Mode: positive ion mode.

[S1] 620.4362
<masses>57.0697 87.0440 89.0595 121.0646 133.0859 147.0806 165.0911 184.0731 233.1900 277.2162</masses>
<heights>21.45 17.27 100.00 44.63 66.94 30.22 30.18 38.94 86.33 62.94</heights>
<annotation>"C4H9+" "C4H7O2+" "C4H9O2+" "C8H9O+" "C6H13O3+" "C10H11O+" "C10H13O2+" "" "C16H25O+" "C18H29O2+"</annotation>
What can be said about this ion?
Level 3: related to the [M+NH4]+ ion of Nonoxynol-9, CCCCCCCCCc1ccc(OCCOCCOCCOCCOCCOCCOCCOCCOCCO)cc1, with -CH2 (-14.0157 Da). Ion C32H62NO10+, neutral C32H58O10. Treat the relationship as a lead only. RT = 18.8 min

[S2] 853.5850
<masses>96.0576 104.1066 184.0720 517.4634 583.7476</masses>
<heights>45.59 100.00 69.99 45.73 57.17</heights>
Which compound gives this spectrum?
No annotation. RT = 18.8 min

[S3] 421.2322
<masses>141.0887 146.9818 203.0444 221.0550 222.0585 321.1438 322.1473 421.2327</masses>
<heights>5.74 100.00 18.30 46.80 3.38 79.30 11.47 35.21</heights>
<annotation>"C6H14NaO2+" "C2H5NaO4P+" "C6H13NaO4P+" "C6H15NaO5P+" "" "C12H27NaO6P+ (loss of C6H12O)" "" "C18H39NaO7P+ precursor"</annotation>
What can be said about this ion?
Likely formula C18H39O7P ([M+Na]+, ion C18H39NaO7P+). Likely class: Organic phosphoric acids and derivatives. RT = 18.9 min.
Ranked candidates for C18H39O7P [M+Na]+: 17% Tri(butoxyethyl)phosphate, CCCCOCCOP(=O)(OCCOCCCC)OCCOCCCC; 83% none of these

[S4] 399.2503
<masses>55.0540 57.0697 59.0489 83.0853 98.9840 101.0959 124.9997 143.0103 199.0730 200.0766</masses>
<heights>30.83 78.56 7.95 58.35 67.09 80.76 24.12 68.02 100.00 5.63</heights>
<annotation>"C4H7+" "C4H9+" "C3H7O+" "C6H11+" "H4O4P+" "C6H13O+" "C2H6O4P+" "C2H8O5P+" "C6H16O5P+" ""</annotation>
Annotation?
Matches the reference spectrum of Tri(butoxyethyl)phosphate. Formula C18H39O7P, ion [M+H]+, structure CCCCOCCOP(=O)(OCCOCCCC)OCCOCCCC. Class: Organic phosphoric acids and derivatives. RT = 18.9 min

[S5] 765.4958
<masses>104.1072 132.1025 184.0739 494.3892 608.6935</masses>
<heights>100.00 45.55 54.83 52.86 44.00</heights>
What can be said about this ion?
No annotation. RT = 19.0 min

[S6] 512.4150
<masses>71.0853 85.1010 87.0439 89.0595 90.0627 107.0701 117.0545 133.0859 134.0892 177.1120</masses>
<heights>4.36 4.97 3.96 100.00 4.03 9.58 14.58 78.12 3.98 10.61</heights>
<annotation>"C5H11+" "C6H13+" "C4H7O2+" "C4H9O2+" "" "C4H11O3+" "" "C6H13O3+" "" "C8H17O4+"</annotation>
Identity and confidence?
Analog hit: Polidocanol | CCCCCCCCCCCCOCCOCCOCCOCCOCCOCCOCCOCCOCCO | [M+NH4]+ | delta -88.0524 | -C4H8O2. That gives C26H54O8 ([M+NH4]+). The link is tentative. RT = 19.2 min

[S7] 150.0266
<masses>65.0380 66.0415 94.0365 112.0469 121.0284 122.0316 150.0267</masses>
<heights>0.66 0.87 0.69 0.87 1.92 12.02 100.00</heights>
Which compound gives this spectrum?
Unknown. RT = 19.3 min

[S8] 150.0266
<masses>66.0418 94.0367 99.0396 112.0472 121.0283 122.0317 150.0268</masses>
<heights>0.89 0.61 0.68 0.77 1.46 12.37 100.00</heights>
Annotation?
No annotation. RT = 19.3 min

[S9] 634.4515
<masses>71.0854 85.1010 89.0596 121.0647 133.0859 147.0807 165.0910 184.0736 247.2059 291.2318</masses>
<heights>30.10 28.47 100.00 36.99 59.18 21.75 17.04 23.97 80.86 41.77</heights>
<annotation>"C5H11+ from *CCCCC" "C6H13+ from *CCCCCC" "C4H9O2+ from *CCOCCO" "C8H9O+" "C6H13O3+ from *CCOCCOCCO" "C10H11O+" "C10H13O2+" "" "C17H27O+ from *CCOc1ccc(CCCCCCCCC)cc1" "C19H31O2+ from *CCOCCOc1ccc(CCCCCCCCC)cc1"</annotation>
Which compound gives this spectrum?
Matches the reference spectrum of Nonoxynol-9. Formula C33H60O10, ion [M+NH4]+, structure CCCCCCCCCc1ccc(OCCOCCOCCOCCOCCOCCOCCOCCOCCO)cc1. Regioisomers cannot be ruled out by MS2. Compound class: Benzenoids / Phenol ethers. RT = 19.4 min

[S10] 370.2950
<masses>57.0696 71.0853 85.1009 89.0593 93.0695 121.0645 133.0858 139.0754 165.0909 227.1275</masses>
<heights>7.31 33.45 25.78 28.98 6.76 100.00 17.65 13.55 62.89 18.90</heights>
<annotation>"C4H9+" "C5H11+" "C6H13+" "" "C7H9+" "C8H9O+" "" "C8H11O2+" "C10H13O2+" "C12H19O4+ (loss of C9H21N)"</annotation>
Best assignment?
Likely formula C21H36O4 ([M+NH4]+, ion C21H40NO4+). RT = 19.5 min.
Ranked candidates for C21H36O4 [M+NH4]+: 29% CCCCCCC(C)(C)c1ccc(OCCOCCOCCO)cc1; 71% none of these

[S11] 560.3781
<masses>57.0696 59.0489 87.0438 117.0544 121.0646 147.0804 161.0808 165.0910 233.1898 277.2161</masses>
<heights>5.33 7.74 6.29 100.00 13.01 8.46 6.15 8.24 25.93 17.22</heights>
<annotation>"C4H9+" "C3H7O+" "C4H7O2+" "C5H9O3+" "C8H9O+" "C10H11O+" "C7H13O4+" "C10H13O2+" "C16H25O+" "C18H29O2+"</annotation>
Annotation?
Likely formula C29H50O9 ([M+NH4]+, ion C29H54NO9+). Likely class: Benzene and substituted derivatives. RT = 19.7 min.
Ranked candidates for C29H50O9 [M+NH4]+: 22% COC(=O)COCCOCCOCCOCCOCCOCCOc1ccc(C(C)(C)CC(C)(C)C)cc1 (in silico); 4% CCCCCCCCc1ccc(OCCOCCOCCOCCOCCOCCOCC(=O)OC)cc1; 74% none of these

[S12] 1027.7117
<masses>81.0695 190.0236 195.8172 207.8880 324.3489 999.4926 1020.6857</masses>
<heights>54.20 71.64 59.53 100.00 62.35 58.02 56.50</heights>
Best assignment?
Unassigned. RT = 20.1 min

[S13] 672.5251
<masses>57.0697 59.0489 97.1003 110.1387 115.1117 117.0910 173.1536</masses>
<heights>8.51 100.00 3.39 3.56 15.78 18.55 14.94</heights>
<annotation>"C4H9+" "C3H7O+" "" "" "C7H15O+" "C6H13O2+" "C10H21O2+"</annotation>
What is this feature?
Likely formula C34H70O11 ([M+NH4]+, ion C34H74NO11+). Likely class: Organooxygen compounds. RT = 20.1 min.
Ranked candidates for C34H70O11 [M+NH4]+: 20% CCCCOC(C)COC(C)COC(C)COC(C)COC(C)COC(C)COC(C)COC(C)COC(C)COC(C)CO; 18% CCCCOCC(C)OCC(C)OCC(C)OCC(C)OCC(C)OCC(C)OCC(C)OCC(C)OCC(C)OCC(C)O (in silico); 62% none of these

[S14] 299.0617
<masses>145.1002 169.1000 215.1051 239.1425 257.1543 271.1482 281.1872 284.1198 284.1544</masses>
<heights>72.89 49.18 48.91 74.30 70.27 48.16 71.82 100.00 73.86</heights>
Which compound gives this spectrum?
No confident match or formula. RT = 20.3 min

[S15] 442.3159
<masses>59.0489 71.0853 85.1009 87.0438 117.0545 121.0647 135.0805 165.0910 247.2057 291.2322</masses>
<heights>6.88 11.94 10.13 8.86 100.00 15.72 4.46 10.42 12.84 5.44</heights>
<annotation>"C3H7O+" "C5H11+" "C6H13+" "C4H7O2+" "C5H9O3+" "C8H9O+" "C9H11O+" "C10H13O2+" "C17H27O+ (loss of C7H17NO5)" "C19H31O2+ (loss of C5H13NO4)"</annotation>
Identity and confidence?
Likely formula C24H40O6 ([M+NH4]+, ion C24H44NO6+). RT = 20.4 min.
Ranked candidates for C24H40O6 [M+NH4]+: 43% CCCCCCCCCc1ccc(OCCOCCOCCOCC(=O)OC)cc1; 4% CCCCCCC(C)(C)c1ccc(OCCOCCOCCOCC(=O)OC)cc1 (in silico); 53% none of these

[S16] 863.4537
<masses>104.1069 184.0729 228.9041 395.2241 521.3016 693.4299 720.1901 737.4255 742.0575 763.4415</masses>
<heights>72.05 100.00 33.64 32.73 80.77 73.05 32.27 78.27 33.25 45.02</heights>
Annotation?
No annotation. RT = 20.5 min

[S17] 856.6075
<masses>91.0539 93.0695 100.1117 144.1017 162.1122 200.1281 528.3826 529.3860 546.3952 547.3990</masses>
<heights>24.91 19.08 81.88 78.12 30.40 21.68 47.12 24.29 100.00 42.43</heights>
<annotation>"C7H7+" "C7H9+" "C6H14N+" "C7H14NO2+" "C7H16NO3+" "C10H18NO3+" "C36H50NO2+" "" "C36H52NO3+" ""</annotation>
What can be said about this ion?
[M+H]+ of DGTS 44:12, C54H81NO7 (rule-based lipid annotation). RT = 20.6 min

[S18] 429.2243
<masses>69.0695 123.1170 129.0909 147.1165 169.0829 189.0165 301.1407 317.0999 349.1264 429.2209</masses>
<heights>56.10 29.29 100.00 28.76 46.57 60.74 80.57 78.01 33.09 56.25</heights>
<annotation>"C5H9+" "C9H15+" "C7H13O2+" "C11H15+" "C7H14NaO3+" "C8H6NaO4+" "C16H22NaO4+ (loss of C7H12O2)" "C15H18NaO6+ (loss of C8H16)" "" "C23H34NaO6+ precursor"</annotation>
What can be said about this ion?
Likely formula C23H34O6 ([M+Na]+, ion C23H34NaO6+). RT = 20.7 min

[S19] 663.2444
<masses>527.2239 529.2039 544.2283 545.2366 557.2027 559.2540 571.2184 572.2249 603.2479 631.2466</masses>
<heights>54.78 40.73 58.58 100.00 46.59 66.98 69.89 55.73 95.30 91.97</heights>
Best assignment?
No confident match or formula. RT = 20.9 min

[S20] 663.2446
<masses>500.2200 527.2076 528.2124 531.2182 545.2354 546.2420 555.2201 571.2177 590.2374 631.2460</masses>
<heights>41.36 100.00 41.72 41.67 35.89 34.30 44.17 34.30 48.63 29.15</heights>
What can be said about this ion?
Not annotated. RT = 21.2 min

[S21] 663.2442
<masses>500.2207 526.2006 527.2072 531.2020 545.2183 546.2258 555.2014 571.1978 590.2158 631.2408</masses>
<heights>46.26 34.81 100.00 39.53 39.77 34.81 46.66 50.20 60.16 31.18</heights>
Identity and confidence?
Unassigned. RT = 21.2 min

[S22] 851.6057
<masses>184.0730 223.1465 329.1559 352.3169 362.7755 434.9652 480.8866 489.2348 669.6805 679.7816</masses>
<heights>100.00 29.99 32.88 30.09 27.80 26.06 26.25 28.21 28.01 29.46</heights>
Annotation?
Not annotated. RT = 21.2 min

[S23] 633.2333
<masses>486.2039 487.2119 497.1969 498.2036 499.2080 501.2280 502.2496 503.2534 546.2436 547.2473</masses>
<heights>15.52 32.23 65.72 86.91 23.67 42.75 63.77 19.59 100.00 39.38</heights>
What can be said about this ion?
Unknown. RT = 21.3 min

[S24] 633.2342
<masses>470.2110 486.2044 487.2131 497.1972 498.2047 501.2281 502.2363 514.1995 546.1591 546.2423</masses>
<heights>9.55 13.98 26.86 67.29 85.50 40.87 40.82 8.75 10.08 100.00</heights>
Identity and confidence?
Unknown. RT = 21.3 min

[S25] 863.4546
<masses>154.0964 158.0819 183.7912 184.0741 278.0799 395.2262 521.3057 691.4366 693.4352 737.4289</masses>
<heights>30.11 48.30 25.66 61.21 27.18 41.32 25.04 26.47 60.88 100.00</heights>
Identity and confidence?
Unknown. RT = 21.4 min

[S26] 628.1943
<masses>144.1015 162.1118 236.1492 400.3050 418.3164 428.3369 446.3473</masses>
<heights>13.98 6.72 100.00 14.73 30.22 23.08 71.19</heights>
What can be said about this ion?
No annotation. RT = 21.7 min

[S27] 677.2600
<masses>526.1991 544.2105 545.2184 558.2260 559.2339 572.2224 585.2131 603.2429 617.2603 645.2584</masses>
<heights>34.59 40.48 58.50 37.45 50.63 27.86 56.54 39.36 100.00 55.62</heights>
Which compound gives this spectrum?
No annotation. RT = 21.8 min

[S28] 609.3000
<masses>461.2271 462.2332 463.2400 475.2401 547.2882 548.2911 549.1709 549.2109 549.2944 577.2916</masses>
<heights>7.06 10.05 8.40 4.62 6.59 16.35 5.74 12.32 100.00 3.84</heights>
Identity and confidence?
Unknown. RT = 21.9 min

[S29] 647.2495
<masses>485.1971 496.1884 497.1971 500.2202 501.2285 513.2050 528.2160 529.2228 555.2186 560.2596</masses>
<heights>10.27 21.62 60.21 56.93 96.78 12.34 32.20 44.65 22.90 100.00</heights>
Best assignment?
Not annotated. RT = 22.0 min

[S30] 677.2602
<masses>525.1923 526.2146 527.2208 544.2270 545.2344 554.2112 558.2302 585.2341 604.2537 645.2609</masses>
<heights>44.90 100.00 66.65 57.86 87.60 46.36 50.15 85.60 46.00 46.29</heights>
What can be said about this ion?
No confident match or formula. RT = 22.0 min

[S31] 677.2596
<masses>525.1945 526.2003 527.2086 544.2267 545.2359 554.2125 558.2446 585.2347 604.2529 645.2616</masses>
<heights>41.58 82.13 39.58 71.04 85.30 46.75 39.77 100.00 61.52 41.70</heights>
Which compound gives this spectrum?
Not annotated. RT = 22.0 min

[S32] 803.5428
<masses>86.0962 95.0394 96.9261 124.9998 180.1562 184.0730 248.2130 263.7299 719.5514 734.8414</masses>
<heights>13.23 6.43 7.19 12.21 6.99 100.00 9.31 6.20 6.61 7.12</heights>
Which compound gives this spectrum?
Unassigned. RT = 22.1 min

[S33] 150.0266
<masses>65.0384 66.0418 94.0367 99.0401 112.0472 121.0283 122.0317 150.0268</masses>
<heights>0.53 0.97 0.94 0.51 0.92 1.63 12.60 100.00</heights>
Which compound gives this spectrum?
Not annotated. RT = 22.1 min

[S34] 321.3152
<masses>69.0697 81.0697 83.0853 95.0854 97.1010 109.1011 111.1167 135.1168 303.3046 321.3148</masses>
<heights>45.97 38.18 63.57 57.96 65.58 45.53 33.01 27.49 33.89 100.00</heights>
<annotation>"C5H9+" "C6H9+" "C6H11+" "C7H11+" "C7H13+" "C8H13+" "C8H15+" "C10H15+ (loss of C12H26O)" "C22H39+ (loss of H2O)" "C22H41O+ precursor"</annotation>
Best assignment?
The ion is C22H41O+. Likely class: Fatty Acyls. RT = 22.1 min

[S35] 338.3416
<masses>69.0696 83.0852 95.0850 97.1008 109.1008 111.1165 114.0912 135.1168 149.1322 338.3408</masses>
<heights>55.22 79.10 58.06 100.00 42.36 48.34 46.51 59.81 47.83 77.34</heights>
<annotation>"C5H9+" "C6H11+" "C7H11+" "C7H13+" "C8H13+" "C8H15+" "C6H12NO+" "C10H15+" "C11H17+ (loss of C11H27NO)" "C22H44NO+ precursor"</annotation>
Best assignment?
[M+H]+ of FA 22:1 amide, C22H43NO; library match, given at the level the spectrum supports. Double-bond position and branching are not determined. Belongs to fatty acid amide. RT = 22.4 min

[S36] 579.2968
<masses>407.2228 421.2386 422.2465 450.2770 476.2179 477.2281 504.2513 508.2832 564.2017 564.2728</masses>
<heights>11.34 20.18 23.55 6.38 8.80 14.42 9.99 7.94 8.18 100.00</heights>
<annotation>"" "" "" "" "" "C30H29N4O2+ (loss of C5H10O2)" "" "" "" "C34H36N4O4+•"</annotation>
Identity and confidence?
Likely formula C35H38N4O4 ([M+H]+, ion C35H39N4O4+). Likely class: Tetrapyrroles and derivatives. RT = 22.5 min.
Ranked candidates for C35H38N4O4 [M+H]+: 13% CCC1=C(C)C2=NC1=CC1=C(C)C3=C(O)CC(=C4NC(=C(C)C5=NC(=C2)C(C(C)=O)=C5C)C(C)C4CCC(=O)OC)C3=N1; 6% CCC(O)=C1C2=NC(=C1C)C=C1NC(=C3CC(=O)C4=C(C)C(=CC5=NC(=C2)C(C)=C5CC)N=C34)C(CCC(=O)OC)C1C; 81% none of these

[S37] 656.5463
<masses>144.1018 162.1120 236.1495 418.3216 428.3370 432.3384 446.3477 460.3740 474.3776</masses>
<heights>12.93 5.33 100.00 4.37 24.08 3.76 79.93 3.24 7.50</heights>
<annotation>"C7H14NO2+" "C7H16NO3+" "C10H22NO5+" "" "C24H46NO5+" "" "C24H48NO6+" "" "C26H52NO6+ (loss of C12H22O)"</annotation>
What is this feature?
Level 3: DGTS 28:0 | C38H73NO7 | [M+H]+. RT = 22.6 min

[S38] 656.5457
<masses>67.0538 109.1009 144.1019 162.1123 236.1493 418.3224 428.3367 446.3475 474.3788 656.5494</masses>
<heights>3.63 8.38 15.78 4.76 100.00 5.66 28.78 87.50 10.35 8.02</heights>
<annotation>"" "C8H13+" "C7H14NO2+" "C7H16NO3+" "C10H22NO5+" "" "C24H46NO5+" "C24H48NO6+" "C26H52NO6+ (loss of C12H22O)" "C38H74NO7+ precursor"</annotation>
What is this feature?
Level 3: DGTS 28:0 | C38H73NO7 | [M+H]+. Only the total of carbons and double bonds is known. RT = 22.7 min

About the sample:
Source given for the study: environmental samples
Instrument: Q Exactive
Preparation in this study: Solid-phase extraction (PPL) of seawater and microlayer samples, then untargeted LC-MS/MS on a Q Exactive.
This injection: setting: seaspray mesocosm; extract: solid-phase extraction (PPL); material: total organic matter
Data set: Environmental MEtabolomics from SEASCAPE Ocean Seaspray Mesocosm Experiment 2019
